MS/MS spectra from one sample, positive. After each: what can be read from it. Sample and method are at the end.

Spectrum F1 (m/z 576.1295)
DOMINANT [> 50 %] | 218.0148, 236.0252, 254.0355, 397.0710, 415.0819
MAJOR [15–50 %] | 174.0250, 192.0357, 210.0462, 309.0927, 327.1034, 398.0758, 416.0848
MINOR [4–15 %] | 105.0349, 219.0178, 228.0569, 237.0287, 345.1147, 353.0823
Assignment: Unassigned. Observed at 1.7 min.

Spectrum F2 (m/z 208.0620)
DOMINANT [> 50 %] | 162.0563 [C9H8NO2+ (loss of CH2O2)]
MAJOR [15–50 %] | 134.0618 [C8H8NO+ (loss of C2H2O3)], 144.0468 [C9H6NO+ (loss of CH2O2 + H2O)]
MINOR [4–15 %] | 92.0497 [C6H6N+ (loss of C4H4O4)], 116.0506 [C8H6N+ (loss of C2H4O4)], 148.0408 [C8H6NO2+ (loss of C2H4O2)], 163.0609
TRACE [≤ 4 %] | 120.0440, 145.0523, 158.9714
Assignment: C10H10NO4+; most likely C10H9NO4 as [M+H]+. No structure assigned. Class: Indoles and derivatives. Estimated probability 1.00. Observed at 1.8 min.
Chance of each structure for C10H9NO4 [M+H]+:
- 2-(7-hydroxy-2-oxo-1,3-dihydroindol-3-yl)acetic acid, O=C(O)CC1C(=O)Nc2c(O)cccc21, p=14%
- 2-(6-hydroxy-2-oxo-1,3-dihydroindol-3-yl)acetic acid, O=C(O)CC1C(=O)Nc2cc(O)ccc21, p=5%
- 2-(5-hydroxy-2-oxo-1,3-dihydroindol-3-yl)acetic acid, O=C(O)CC1C(=O)Nc2ccc(O)cc21 (in silico), p=3%
- other, p=78%

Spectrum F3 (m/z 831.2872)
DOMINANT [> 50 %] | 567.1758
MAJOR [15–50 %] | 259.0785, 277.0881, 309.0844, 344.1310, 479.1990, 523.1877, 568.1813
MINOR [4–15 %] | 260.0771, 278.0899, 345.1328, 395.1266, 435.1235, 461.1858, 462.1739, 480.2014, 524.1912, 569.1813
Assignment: Not annotated. Observed at 2.1 min.

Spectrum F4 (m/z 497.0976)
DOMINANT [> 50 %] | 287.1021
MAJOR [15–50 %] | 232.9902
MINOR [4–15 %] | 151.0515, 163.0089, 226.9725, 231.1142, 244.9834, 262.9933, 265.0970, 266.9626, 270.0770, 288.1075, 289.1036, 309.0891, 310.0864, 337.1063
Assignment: Unknown. Observed at 2.1 min.

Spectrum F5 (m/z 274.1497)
DOMINANT [> 50 %] | 93.0712 [C7H9+ (loss of C6H15NO3S)], 107.0869 [C8H11+ (loss of C5H13NO3S)], 135.1185 [C10H15+ (loss of C3H9NO3S)]
MAJOR [15–50 %] | 95.0870 [C7H11+ (loss of C6H13NO3S)], 109.1015 [C8H13+ (loss of C5H11NO3S)]
MINOR [4–15 %] | 79.0547 [C6H7+ (loss of C7H17NO3S)], 91.0544 [C7H7+ (loss of C6H17NO3S)], 97.0647 [C6H9O+ (loss of C7H15NO2S)], 105.0705 [C8H9+ (loss of C5H15NO3S)], 108.0907, 111.0831 [C7H11O+ (loss of C6H13NO2S)], 119.0873 [C9H11+ (loss of C4H13NO3S)], 125.0427 [C7H9S+ (loss of C6H15NO3)], 136.1214, 153.1298 [C10H17O+ (loss of C3H7NO2S)], 167.0895 [C10H15S+ (loss of C3H9NO3)]
TRACE [≤ 4 %] | 69.0715, 145.0299
Assignment: Composition C13H24NO3S+; not identified further. Estimated probability 0.99. Observed at 2.3 min.

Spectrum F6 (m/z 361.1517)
DOMINANT [> 50 %] | 109.0660 [C7H9O+]
MAJOR [15–50 %] | 149.0983 [C10H13O+]
MINOR [4–15 %] | 107.0869 [C8H11+], 110.0677, 121.0664 [C8H9O+], 123.0803 [C8H11O+], 141.0193 [C6H5O4+], 167.1078 [C10H15O2+ (loss of C6H10O7)]
TRACE [≤ 4 %] | 85.0314, 93.0691, 95.0154, 97.0628, 105.0347, 113.0204, 131.0874, 139.1116, 177.0580
Assignment: C16H25O9+; most likely C16H24O9 as [M+H]+. No structure assigned. Estimated probability 0.95. Observed at 2.5 min.

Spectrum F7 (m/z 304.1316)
DOMINANT [> 50 %] | 130.0668 [C9H8N+ (loss of C6H10N2O4)]
MINOR [4–15 %] | 81.0722 [C6H9+], 131.0682, 158.0608 [C10H8NO+ (loss of C5H10N2O3)]
TRACE [≤ 4 %] | 85.0274, 153.0219, 184.0098, 258.0412
Assignment: C15H18N3O4+; most likely C15H17N3O4 as [M+H]+. No structure assigned. Class: Carboxylic acids and derivatives. Estimated probability 0.98. Observed at 2.7 min.
Chance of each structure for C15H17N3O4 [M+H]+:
- indol-3-ylacetylglutamine, NC(=O)CCC(NC(=O)Cc1c[nH]c2ccccc12)C(=O)O, p=21%
- NC(=O)C(CCC(=O)O)NC(=O)Cc1c[nH]c2ccccc12 (in silico), p=3%
- other, p=76%

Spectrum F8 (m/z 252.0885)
DOMINANT [> 50 %] | 117.0347 [C8H5O+ (loss of C4H9NO4)], 145.0299 [C9H5O2+ (loss of C3H9NO3)], 177.0565 [C10H9O3+ (loss of C2H5NO2)]
MAJOR [15–50 %] | 149.0610 [C9H9O2+ (loss of C3H5NO3)]
MINOR [4–15 %] | 89.0393 [C7H5+ (loss of C5H9NO5)], 146.0342
TRACE [≤ 4 %] | 91.0542, 106.0432, 118.0383, 134.0363, 150.0643, 178.0618
Assignment: Composition C12H14NO5+; not identified further. Estimated probability 0.99. Observed at 2.7 min.

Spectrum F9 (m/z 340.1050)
DOMINANT [> 50 %] | 164.0728 [C9H10NO2+ (loss of C6H8O6)]
MINOR [4–15 %] | 85.0292 [C4H5O2+], 113.0251 [C5H5O3+], 141.0202 [C6H5O4+ (loss of C9H13NO4)], 160.0786 [C10H10NO+ (loss of C5H8O7)], 165.0765, 237.1161 [C13H17O4+ (loss of C2HNO4)]
TRACE [≤ 4 %] | 107.0872, 135.0839, 136.0777, 144.1036, 146.0632, 147.0469, 148.0782, 149.0495, 153.0939, 162.0592, 265.1075
Assignment: C15H18NO8+; most likely C15H17NO8 as [M+H]+. No structure assigned. Class: Organooxygen compounds. Estimated probability 0.97. Observed at 2.8 min.

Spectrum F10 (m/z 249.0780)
DOMINANT [> 50 %] | 145.0665 [C10H9O+ (loss of C3H4O4)]
MAJOR [15–50 %] | 117.0708 [C9H9+ (loss of C4H4O5)], 119.0872 [C9H11+ (loss of C4H2O5)], 128.0637, 129.0717 [C10H9+ (loss of C3H4O5)], 147.0806 [C10H11O+ (loss of C3H2O4)], 157.0672 [C11H9O+ (loss of C2H4O4)], 173.0604 [C11H9O2+ (loss of C2H4O3)], 174.0708, 185.0610 [C12H9O2+ (loss of CH2O2 + H2O)]
MINOR [4–15 %] | 91.0546 [C7H7+ (loss of C6H6O5)], 115.0564 [C9H7+ (loss of C4H6O5)], 121.0654 [C8H9O+ (loss of C5H4O4)], 132.0601, 145.0296 [C9H5O2+ (loss of C4H8O3)], 146.0718, 175.0742, 186.0651
Assignment: C13H13O5+; most likely C13H12O5 as [M+H]+. No structure assigned. Estimated probability 0.97. Observed at 2.8 min.

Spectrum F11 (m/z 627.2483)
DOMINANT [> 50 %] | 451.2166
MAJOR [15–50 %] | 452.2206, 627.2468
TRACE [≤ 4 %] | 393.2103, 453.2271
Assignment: Not annotated. Observed at 2.9 min.

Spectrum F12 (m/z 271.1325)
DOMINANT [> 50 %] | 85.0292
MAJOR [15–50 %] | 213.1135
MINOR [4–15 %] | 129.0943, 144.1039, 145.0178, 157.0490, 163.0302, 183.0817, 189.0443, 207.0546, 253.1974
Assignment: Not annotated. Observed at 3.2 min.

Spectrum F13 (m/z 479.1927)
DOMINANT [> 50 %] | 107.0503 [C7H7O+], 133.0661 [C9H9O+], 267.1403 [C18H19O2+]
MAJOR [15–50 %] | 147.0819 [C10H11O+], 159.0821 [C11H11O+]
MINOR [4–15 %] | 108.0536, 113.0245 [C5H5O3+], 121.0663 [C8H9O+], 134.0697, 135.0817 [C9H11O+], 141.0195 [C6H5O4+], 145.0668 [C10H9O+], 160.0864, 161.0982 [C11H13O+], 173.0972 [C12H13O+], 268.1428
TRACE [≤ 4 %] | 148.0847, 301.1457
Assignment: C24H31O10+; most likely C24H30O10 as [M+H]+. No structure assigned. Class: Lignan glycosides. Estimated probability 0.96. Observed at 3.4 min.
Chance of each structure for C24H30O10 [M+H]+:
- Enterodiol glucuronide, O=C(O)C1OC(Oc2cccc(CC(CO)C(CO)Cc3cccc(O)c3)c2)C(O)C(O)C1O, p=11%
- other, p=89%

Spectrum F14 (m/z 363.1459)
DOMINANT [> 50 %] | 159.1188 [C12H15+]
MINOR [4–15 %] | 117.0714 [C9H9+], 131.0860 [C10H11+], 141.0202 [C6H5O4+], 160.1232
TRACE [≤ 4 %] | 91.0568, 95.0149, 108.0817, 118.0750, 180.1004
Assignment: Composition C19H23O7+; not identified further. Estimated probability 0.98. Observed at 3.5 min.

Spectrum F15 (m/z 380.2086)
DOMINANT [> 50 %] | 85.0293 [C4H5O2+], 145.1029 [C11H13+], 275.1298 [C16H19O4+ (loss of C4H11NO2)]
MAJOR [15–50 %] | 117.0712 [C9H9+], 173.0978 [C12H13O+], 191.1088 [C12H15O2+ (loss of C8H15NO4)], 276.1333, 380.2086 [C20H30NO6+ (precursor)]
MINOR [4–15 %] | 144.1039 [C7H14NO2+], 146.1063, 159.1186 [C12H15+], 163.0774 [C10H11O2+], 192.1123
TRACE [≤ 4 %] | 86.0324, 174.1021, 177.1288, 277.1350
Assignment: C20H30NO6+; most likely C20H29NO6 as [M+H]+. No structure assigned. Class: Fatty Acyls. Estimated probability 0.94. Observed at 3.6 min.
Chance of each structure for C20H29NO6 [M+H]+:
- CC(Cc1ccc(C(C)C(=O)O)cc1)C(=O)OC(CC(=O)[O-])C[N+](C)(C)C (in silico), p=12%
- CC(Cc1ccc(C(C)C(=O)OC(CC(=O)[O-])C[N+](C)(C)C)cc1)C(=O)O (in silico), p=6%
- other, p=82%

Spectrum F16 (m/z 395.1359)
DOMINANT [> 50 %] | 191.1088 [C12H15O2+]
MAJOR [15–50 %] | 145.1032 [C11H13+]
MINOR [4–15 %] | 117.0711 [C9H9+], 141.0203 [C6H5O4+], 173.0982 [C12H13O+], 192.1121, 219.1035 [C13H15O3+ (loss of C6H8O6)]
TRACE [≤ 4 %] | 146.1063
Assignment: Composition C19H23O9+; not identified further. Estimated probability 0.92. Observed at 3.6 min.
Chance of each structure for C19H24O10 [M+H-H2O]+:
- CC(Cc1ccc(C(C)C(=O)OC2OC(C(=O)O)C(O)C(O)C2O)cc1)C(=O)O, p=30%
- other, p=70%

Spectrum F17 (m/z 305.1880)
DOMINANT [> 50 %] | 180.1030 [C10H14NO2+ (loss of C7H11NO)]
MAJOR [15–50 %] | 124.0760 [C7H10NO+ (loss of C10H15NO2)], 147.0825 [C10H11O+ (loss of C7H14N2O2)], 162.0949, 203.0363
MINOR [4–15 %] | 85.0280 [C4H5O2+], 95.0886, 98.9770, 108.0827 [C7H10N+ (loss of C10H15NO3)], 120.0805 [C8H10N+ (loss of C9H15NO3)], 122.0989 [C8H12N+ (loss of C9H13NO3)], 123.0452 [C7H7O2+ (loss of C10H18N2O)], 138.0927 [C8H12NO+ (loss of C9H13NO2)], 166.0885 [C9H12NO2+ (loss of C8H13NO)], 170.0652, 181.1064, 232.1606, 245.1653 [C15H21N2O+ (loss of C2H4O2)]
Assignment: Composition C17H25N2O3+; not identified further. Estimated probability 0.98. Observed at 3.8 min.

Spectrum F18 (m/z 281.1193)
DOMINANT [> 50 %] | 133.0662 [C9H9O+ (loss of C9H8O2)]
MAJOR [15–50 %] | 105.0713 [C8H9+ (loss of C10H8O3)]
MINOR [4–15 %] | 107.0502 [C7H7O+ (loss of C11H10O2)], 134.0692, 149.0618 [C9H9O2+ (loss of C9H8O)], 245.0959 [C18H13O+ (loss of 2 H2O)], 263.1081 [C18H15O2+ (loss of H2O)], 281.1168 [C18H17O3+ (precursor)]
TRACE [≤ 4 %] | 145.0643, 159.0799, 169.0681, 202.0787, 217.1053, 235.1125, 244.0912, 246.1015, 247.0755, 248.0846
Assignment: Composition C18H17O3+; not identified further. Class: Furanoid lignans. Estimated probability 0.98. Observed at 3.8 min.

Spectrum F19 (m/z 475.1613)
DOMINANT [> 50 %] | 107.0504 [C7H7O+], 133.0661 [C9H9O+], 281.1189 [C18H17O3+ (loss of C6H10O7)]
MAJOR [15–50 %] | 145.0660 [C10H9O+], 263.1086 [C18H15O2+], 299.1294 [C18H19O4+ (loss of C6H8O6)]
MINOR [4–15 %] | 108.0537, 134.0692, 149.0620 [C9H9O2+], 159.0807 [C11H11O+], 235.1150 [C17H15O+], 245.0997 [C18H13O+], 253.1252 [C17H17O2+], 264.1125, 282.1218, 298.1443, 300.1324
TRACE [≤ 4 %] | 121.0661
Assignment: C24H27O10+; most likely C24H26O10 as [M+H]+. No structure assigned. Class: Lignan glycosides. Estimated probability 0.98. Observed at 3.8 min.
Chance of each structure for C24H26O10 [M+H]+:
- Enterolactone 3''-glucuronide, O=C1OCC(Cc2cccc(OC3OC(C(=O)O)C(O)C(O)C3O)c2)C1Cc1cccc(O)c1, p=36%
- Enterolactone 3'-glucuronide, O=C1OCC(Cc2cccc(O)c2)C1Cc1cccc(OC2OC(C(=O)O)C(O)C(O)C2O)c1, p=32%
- other, p=32%

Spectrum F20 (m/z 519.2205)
DOMINANT [> 50 %] | 343.1891 [C19H28NaO4+ (loss of C6H8O6)]
MAJOR [15–50 %] | 199.0235 [C6H8NaO6+], 344.1935, 519.2186
TRACE [≤ 4 %] | 181.0133, 200.0265, 217.0343, 345.1966
Assignment: C25H36NaO10+; most likely C25H36O10 as [M+Na]+. No structure assigned. Estimated probability 0.93. Observed at 3.9 min.

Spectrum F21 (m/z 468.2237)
DOMINANT [> 50 %] | 292.1924 [C17H26NO3+ (loss of C6H8O6)]
MAJOR [15–50 %] | 86.0974 [C5H12N+], 293.1943
MINOR [4–15 %] | 141.0190 [C6H5O4+], 163.0771 [C10H11O2+], 168.1414 [C10H18NO+], 207.1039 [C12H15O3+], 274.1820 [C17H24NO2+ (loss of C6H10O7)]
TRACE [≤ 4 %] | 131.0498
Assignment: C23H34NO9+; most likely C23H33NO9 as [M+H]+. No structure assigned. Estimated probability 0.92. Observed at 4.0 min.
Chance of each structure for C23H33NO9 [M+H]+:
- COc1cc(CCCCC(=O)N2CCCCC2)ccc1OC1OC(C(=O)O)C(O)C(O)C1O (in silico), p=20%
- other, p=80%

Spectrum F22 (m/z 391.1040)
DOMINANT [> 50 %] | 137.0250 [C7H5O3+], 215.0725 [C13H11O3+ (loss of C6H8O6)]
MAJOR [15–50 %] | 105.0349 [C7H5O+]
MINOR [4–15 %] | 216.0718, 229.0883 [C14H13O3+ (loss of C5H6O6)]
TRACE [≤ 4 %] | 135.1188, 138.0277, 214.9876, 267.0309, 389.2176
Assignment: C19H19O9+; most likely C19H18O9 as [M+H]+. No structure assigned. Class: Organooxygen compounds. Estimated probability 0.98. Observed at 4.0 min.

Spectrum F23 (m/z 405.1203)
DOMINANT [> 50 %] | 151.0408 [C8H7O3+], 229.0878 [C14H13O3+ (loss of C6H8O6)]
MINOR [4–15 %] | 105.0344 [C7H5O+], 152.0448, 230.0917
TRACE [≤ 4 %] | 85.0304, 113.0247, 402.2840
Assignment: C20H21O9+; most likely C20H20O9 as [M+H]+. No structure assigned. Estimated probability 0.99. Observed at 4.0 min.
Chance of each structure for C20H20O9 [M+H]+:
- COc1ccc(C(=O)c2ccccc2)c(OC2OC(C(=O)O)C(O)C(O)C2O)c1 (in silico), p=20%
- other, p=80%

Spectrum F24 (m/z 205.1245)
DOMINANT [> 50 %] | 107.0502 [C7H7O+ (loss of C6H10O)], 117.0711 [C9H9+ (loss of C4H8O2)]
MAJOR [15–50 %] | 91.0554 [C7H7+ benzyl/tropylium], 115.0555 [C9H7+ (loss of C4H10O2)], 118.0770, 119.0869 [C9H11+ (loss of C4H6O2)], 131.0867 [C10H11+ (loss of C3H6O2)], 159.1185 [C12H15+ (loss of CH2O2)], 163.0765 [C10H11O2+ (loss of C3H6)]
MINOR [4–15 %] | 103.0553 [C8H7+ (loss of C5H10O2)], 104.0634, 105.0706 [C8H9+ (loss of C5H8O2)], 108.0541, 129.0720 [C10H9+ (loss of C3H8O2)], 135.0811 [C9H11O+ (loss of C4H6O)], 144.0956, 177.0934 [C11H13O2+ (loss of C2H4)]
TRACE [≤ 4 %] | 116.0621
Assignment: Best structure, with high confidence: 2-Hydroxyibuprofen, CC(C(=O)O)c1ccc(CC(C)(C)O)cc1 (C13H18O3, [M+H-H2O]+). Class: Phenylpropanoic acids. Estimated probability 0.92. Observed at 4.0 min.
Chance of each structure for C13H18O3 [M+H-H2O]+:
- 2-Hydroxyibuprofen, CC(C(=O)O)c1ccc(CC(C)(C)O)cc1, p=92%
- other, p=8%

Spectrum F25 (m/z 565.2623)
DOMINANT [> 50 %] | 389.2320 [C21H34NaO5+ (loss of C6H8O6)], 565.2634 [C27H42NaO11+ (precursor)]
MAJOR [15–50 %] | 390.2337
MINOR [4–15 %] | 199.0231 [C6H8NaO6+], 391.2410, 407.2416 [C21H36NaO6+ (loss of C6H6O5)]
TRACE [≤ 4 %] | 181.0172, 371.2209, 387.2521, 408.2421
Assignment: C27H42NaO11+; most likely C27H42O11 as [M+Na]+. No structure assigned. Class: Steroids and steroid derivatives. Estimated probability 0.99. Observed at 4.1 min.
Chance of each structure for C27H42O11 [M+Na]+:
- Cortolone-3-glucuronide, CC12CC(OC3OC(C(=O)O)C(O)C(O)C3O)CCC1CCC1C2C(=O)CC2(C)C1CCC2(O)C(O)CO, p=21%
- CC12CCC(O)CC1CCC1C2C(O)CC2(C)C1CCC2(O)C(=O)COC1OC(C(=O)O)C(O)C(O)C1O, p=11%
- CC12CCC(OC3OC(C(=O)O)C(O)C(O)C3O)CC1CCC1C2C(O)CC2(C)C1CCC2(O)C(=O)CO, p=8%
- CC12CC(=O)C(OC3OC(C(=O)O)C(O)C(O)C3O)CC1CCC1C2C(O)CC2(C)C1CCC2(O)CCO, p=5%
- other, p=55%

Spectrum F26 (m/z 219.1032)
DOMINANT [> 50 %] | 117.0710 [C9H9+ (loss of C4H6O3)], 145.1030 [C11H13+ (loss of C2H2O3)], 155.0872 [C12H11+ (loss of CH2O2 + H2O)], 173.0977 [C12H13O+ (loss of CH2O2)]
MAJOR [15–50 %] | 107.0499 [C7H7O+ (loss of C6H8O2)], 145.0658 [C10H9O+ (loss of C3H6O2)], 153.0718 [C12H9+ (loss of CH6O3)], 158.0752, 163.0770 [C10H11O2+ (loss of C3H4O)]
MINOR [4–15 %] | 115.0557 [C9H7+ (loss of C4H8O3)], 128.0638, 129.0715 [C10H9+ (loss of C3H6O3)], 130.0791, 131.0517 [C9H7O+ (loss of C4H8O2)], 146.0745, 156.0910, 174.1014, 219.1031 [C13H15O3+ (precursor)]
Assignment: C13H15O3+; most likely C13H14O3 as [M+H]+. No structure assigned. Estimated probability 0.99. Observed at 4.1 min.
Chance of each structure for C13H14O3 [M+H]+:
- 2-(2-methyl-3-oxo-1,2-dihydroinden-5-yl)propanoic acid, CC1Cc2ccc(C(C)C(=O)O)cc2C1=O, p=13%
- other, p=87%

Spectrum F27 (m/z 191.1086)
DOMINANT [> 50 %] | 117.0711 [C9H9+ (loss of C3H6O2)]
MAJOR [15–50 %] | 107.0514 [C7H7O+ (loss of C5H8O)], 118.0766, 145.1027 [C11H13+ (loss of CH2O2)]
MINOR [4–15 %] | 91.0561 [C7H7+ (loss of C5H8O2)], 103.0547 [C8H7+ (loss of C4H8O2)], 105.0720 [C8H9+ (loss of C4H6O2)], 115.0548 [C9H7+ (loss of C3H8O2)], 116.0645, 128.0628, 130.0815, 135.0441 [C8H7O2+ (loss of C4H8)], 163.0758 [C10H11O2+ (loss of C2H4)]
TRACE [≤ 4 %] | 119.0879, 129.0741
Assignment: Composition C12H15O2+; not identified further. Estimated probability 1.00. Observed at 4.1 min.

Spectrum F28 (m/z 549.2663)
DOMINANT [> 50 %] | 373.2368 [C21H34NaO4+ (loss of C6H8O6)], 549.2690 [C27H42NaO10+ (precursor)]
MAJOR [15–50 %] | 374.2415
MINOR [4–15 %] | 135.0450 [C8H7O2+], 199.0235 [C6H8NaO6+], 373.1987 [C20H30NaO5+ (loss of C7H12O5)], 375.2140 [C20H32NaO5+ (loss of C7H10O5)], 391.2493
TRACE [≤ 4 %] | 251.0966, 357.1347, 374.1992, 375.2440
Assignment: C27H42NaO10+; most likely C27H42O10 as [M+Na]+. No structure assigned. Class: Steroids and steroid derivatives. Estimated probability 0.98. Observed at 4.5 min.

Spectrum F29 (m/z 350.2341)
DOMINANT [> 50 %] | 85.0290 [C4H5O2+], 161.1345 [C12H17+ (loss of C8H15NO4)]
MAJOR [15–50 %] | 350.2327 [C20H32NO4+ (precursor)]
MINOR [4–15 %] | 105.0695 [C8H9+], 119.0871 [C9H11+], 144.1020 [C7H14NO2+], 162.1379, 191.1097 [C12H15O2+ (loss of C8H17NO2)], 291.1610 [C17H23O4+ (loss of C3H9N)]
TRACE [≤ 4 %] | 86.0319, 123.1178, 145.1060, 292.1630
Assignment: Composition C20H32NO4+; not identified further. Class: Fatty Acyls. Estimated probability 1.00. Observed at 4.7 min.

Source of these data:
Organism or sample type: Homo sapiens
Acquired on: maXis
Study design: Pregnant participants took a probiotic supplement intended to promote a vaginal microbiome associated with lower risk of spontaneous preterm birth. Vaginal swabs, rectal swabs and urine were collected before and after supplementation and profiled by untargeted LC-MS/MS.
Sample: method: C18 RP-UHPLC, positive, Bruker maXis Impact; material: urine; clinical group: pregnant; treatment: after probiotic supplement
Study: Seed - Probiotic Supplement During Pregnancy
